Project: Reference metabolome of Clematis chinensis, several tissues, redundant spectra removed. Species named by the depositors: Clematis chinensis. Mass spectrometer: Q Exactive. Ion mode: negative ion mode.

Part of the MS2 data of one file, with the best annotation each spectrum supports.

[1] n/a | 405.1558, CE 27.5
108.0218=0.29(C6H4O2-•)  123.0454=0.37(C7H7O2-)  138.0324=0.43(C7H6O3-•)  153.0195=0.27(C7H5O4-)  162.0324=0.50(C9H6O3-•)  177.0558=0.83(C10H9O3-)  178.0273=0.41(C9H6O4-•)  193.0507=1.00(C10H9O4-)  194.0583=0.41(C10H10O4-•)  405.1552=0.54(C21H25O8- precursor)
ID: Likely formula C21H26O8 ([M-H]-, ion C21H25O8-).
Structure candidates for C21H26O8 [M-H]-, most likely first: COc1cc(C(=O)C(CO)Oc2c(OC)cc(CCCO)cc2OC)ccc1O (in silico), p=17%; not listed, p=83%

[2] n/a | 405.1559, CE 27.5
177.0195=0.17(C9H5O4-)  181.0507=0.21(C9H9O4-)  191.0355=0.18(C10H7O4-)  209.0462=0.25(C10H9O5-)  223.0614=0.50(C11H11O5-)  258.0897=0.23(C15H14O4-•)  329.1399=1.00(C19H21O5- (loss of C2H4O3))  333.1709=0.67(C19H25O5- (loss of C2O3))  361.1659=0.84(C20H25O6- (loss of CO2))  405.1555=0.50(C21H25O8- precursor)
ID: Composition C21H25O8-; not identified further.

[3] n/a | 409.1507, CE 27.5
93.0347=0.09(C6H5O-)  95.0139=0.07(C5H3O2-)  121.0296=0.13(C7H5O2-)  203.1082=0.08(C13H15O2-)  289.1453=0.07(C17H21O4-)  305.1396=0.12(C17H21O5-)  333.1344=0.18(C18H21O6- (loss of C2H4O3))  337.1653=0.08(C18H25O6- (loss of C2O3))  365.1625=0.05(C19H25O7- (loss of CO2))  409.1507=1.00(C20H25O9- precursor)
ID: Likely formula C20H26O9 ([M-H]-, ion C20H25O9-).

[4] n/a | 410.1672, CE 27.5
59.0139=0.19(C2H3O2-)  61.9883=1.00  71.0137=0.05(C3H3O2-)  83.0501=0.06(C5H7O-)  121.0296=0.08(C7H5O2-)  151.0400=0.09(C8H7O3-)  152.0479=0.21(C8H8O3-•)  180.0428=0.07  334.1430=0.15  349.1663=0.11
ID: Formula only (level 4): ion C16H28NO11-; adduct uncertain.

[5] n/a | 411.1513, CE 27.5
59.0139=0.88(C2H3O2-)  71.0139=0.28(C3H3O2-)  73.0295=0.18(C3H5O2-)  85.0660=1.00(C5H9O-)  87.0452=0.28(C4H7O2-)  89.0246=0.18(C3H5O3-)  101.0244=0.21(C4H5O3-)  113.0246=0.14(C5H5O3-)  129.0560=0.15(C6H9O3-)  189.0773=0.23(C8H13O5-)
ID: Best ion formula, uncertain: C16H27O12-.

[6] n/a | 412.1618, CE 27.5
59.0139=0.33(C2H3O2-)  71.0139=0.20(C3H3O2-)  82.0300=0.23(C4H4NO-)  84.0455=0.15(C4H6NO-)  85.0296=0.13(C4H5O2-)  100.0406=0.27(C4H6NO2-)  128.0355=0.10(C5H6NO3-)  232.0981=0.24(C13H14NO3-)  250.1091=0.18(C13H16NO4-)  412.1617=1.00(C19H26NO9- precursor)
ID: Likely formula C19H27NO9 ([M-H]-, ion C19H26NO9-).

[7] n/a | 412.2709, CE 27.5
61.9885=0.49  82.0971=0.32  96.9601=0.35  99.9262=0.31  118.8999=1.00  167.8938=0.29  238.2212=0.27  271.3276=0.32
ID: No annotation.

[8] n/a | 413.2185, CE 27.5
59.0139=1.00(C2H3O2-)  71.0139=0.04(C3H3O2-)  89.0246=0.02  101.0246=0.02  113.0244=0.02
ID: Likely formula C21H34O8 ([M-H]-, ion C21H33O8-).
Structure candidates for C21H34O8 [M-H]-, most likely first: CC(=O)OC1C(OC(C)CCC2C(C)=CC(=O)CC2(C)C)OC(CO)C(O)C1O (in silico), p=10%; not listed, p=90%

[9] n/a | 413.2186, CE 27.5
59.0139=1.00(C2H3O2-)  71.0139=0.08(C3H3O2-)  73.0295=0.03  74.0247=0.02  85.0296=0.04(C4H5O2-)  89.0244=0.02  101.0246=0.06(C4H5O3-)  113.0246=0.04  161.0458=0.03  371.2073=0.08(C19H31O7- (loss of C2H2O))
ID: Likely formula C21H34O8 ([M-H]-, ion C21H33O8-).
Structure candidates for C21H34O8 [M-H]-, most likely first: CC(=O)OC1C(OC(C)CCC2C(C)=CC(=O)CC2(C)C)OC(CO)C(O)C1O (in silico), p=10%; not listed, p=90%

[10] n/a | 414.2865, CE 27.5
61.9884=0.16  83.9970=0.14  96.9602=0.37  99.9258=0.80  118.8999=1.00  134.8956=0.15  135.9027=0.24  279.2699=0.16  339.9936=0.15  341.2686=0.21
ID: No annotation.

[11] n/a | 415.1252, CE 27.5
59.0139=0.12(C2H3O2-)  71.0139=0.09(C3H3O2-)  89.0246=0.05(C3H5O3-)  101.0246=0.09(C4H5O3-)  133.0297=0.23(C8H5O2-)  134.0379=0.07  135.0454=0.95(C8H7O2-)  161.0246=0.77(C9H5O3-)  179.0352=0.45(C9H7O4-)  415.1247=1.00(C18H23O11- precursor)
ID: Likely formula C18H24O11 ([M-H]-, ion C18H23O11-).
Structure candidates for C18H24O11 [M-H]-, most likely first: Regaloside K, O=C(C=Cc1ccc(O)c(O)c1)OCC(CO)OC1OC(CO)C(O)C(O)C1O, p=8%; O=C(C=Cc1ccc(O)c(O)c1)OC(CO)COC1OC(CO)C(O)C(O)C1O, p=3%; Regaloside C, O=C(C=Cc1ccc(O)c(O)c1)OCC(O)COC1OC(CO)C(O)C(O)C1O, p=3%; not listed, p=86%

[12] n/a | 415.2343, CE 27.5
59.0138=1.00(C2H3O2-)  71.0139=0.02
ID: Likely formula C21H36O8 ([M-H]-, ion C21H35O8-).

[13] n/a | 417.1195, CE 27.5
83.0139=0.10(C4H3O2-)  97.0297=0.15(C5H5O2-)  109.0296=0.23(C6H5O2-)  123.0453=0.20(C7H7O2-)  135.0453=0.11(C8H7O2-)  137.0246=0.09(C7H5O3-)  149.0246=0.09(C8H5O3-)  205.0502=0.09(C11H9O4-)  385.0924=0.12(C20H17O8- (loss of CH4O))  417.1190=1.00(C21H21O9- precursor)
ID: Composition C21H21O9-; not identified further.

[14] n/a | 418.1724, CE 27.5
59.0139=1.00(C2H3O2-)  69.0345=0.29(C4H5O-)  71.0139=0.57(C3H3O2-)  89.0246=0.65(C3H5O3-)  101.0246=0.28(C4H5O3-)  113.0246=0.62(C5H5O3-)  119.0351=0.20(C4H7O4-)  185.1184=0.22(C10H17O3-)  269.1757=0.19(C15H25O4-)  287.1867=0.18(C15H27O5-)
ID: Formula only (level 4): ion C18H28NO10-; adduct uncertain.

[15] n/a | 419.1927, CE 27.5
59.0139=0.12(C2H3O2-)  71.0139=0.07(C3H3O2-)  73.0294=0.05(C3H5O2-)  108.0219=0.17(C6H4O2-•)  137.0974=0.14(C9H13O-)  152.0118=0.09  155.1079=0.97(C9H15O2-)  199.0979=0.11(C10H15O4-)  287.1873=0.05(C15H27O5-)  419.1915=1.00(C19H31O10- precursor)
ID: Composition C19H31O10-; not identified further.

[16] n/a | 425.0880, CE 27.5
109.0296=0.19(C6H5O2-)  123.0455=0.13(C7H7O2-)  151.0403=0.27(C8H7O3-)  175.0403=0.23(C10H7O3-)  187.0403=0.13(C11H7O3-)  255.0300=0.22  256.0374=0.13(C14H8O5-•)  339.0873=0.13(C19H15O6- (loss of C3H2O3))  407.0775=1.00(C22H15O8- (loss of H2O))  408.0807=0.13
ID: Likely formula C22H18O9 ([M-H]-, ion C22H17O9-).

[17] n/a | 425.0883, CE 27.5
109.0296=0.22(C6H5O2-)  123.0453=0.17(C7H7O2-)  125.0246=0.18(C6H5O3-)  137.0246=0.20(C7H5O3-)  151.0402=0.30(C8H7O3-)  175.0402=0.26(C10H7O3-)  177.0194=0.14(C9H5O4-)  187.0401=0.14(C11H7O3-)  255.0300=0.23  407.0773=1.00(C22H15O8- (loss of H2O))
ID: Likely formula C22H18O9 ([M-H]-, ion C22H17O9-).

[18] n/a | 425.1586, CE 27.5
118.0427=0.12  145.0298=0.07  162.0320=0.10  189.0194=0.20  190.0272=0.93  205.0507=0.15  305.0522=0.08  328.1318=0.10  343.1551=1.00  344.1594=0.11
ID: Unknown.

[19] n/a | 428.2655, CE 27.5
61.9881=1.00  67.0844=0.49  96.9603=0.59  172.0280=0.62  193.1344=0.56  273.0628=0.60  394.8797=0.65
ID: Unassigned.

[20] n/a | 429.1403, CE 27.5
59.0138=0.10(C2H3O2-)  71.0139=0.08(C3H3O2-)  101.0245=0.06(C4H5O3-)  133.0297=0.32(C8H5O2-)  134.0380=0.06  135.0454=0.86(C8H7O2-)  136.0485=0.04  161.0246=1.00(C9H5O3-)  179.0351=0.28(C9H7O4-)  429.1403=0.90(C19H25O11- precursor)
ID: Likely formula C19H26O11 ([M-H]-, ion C19H25O11-).
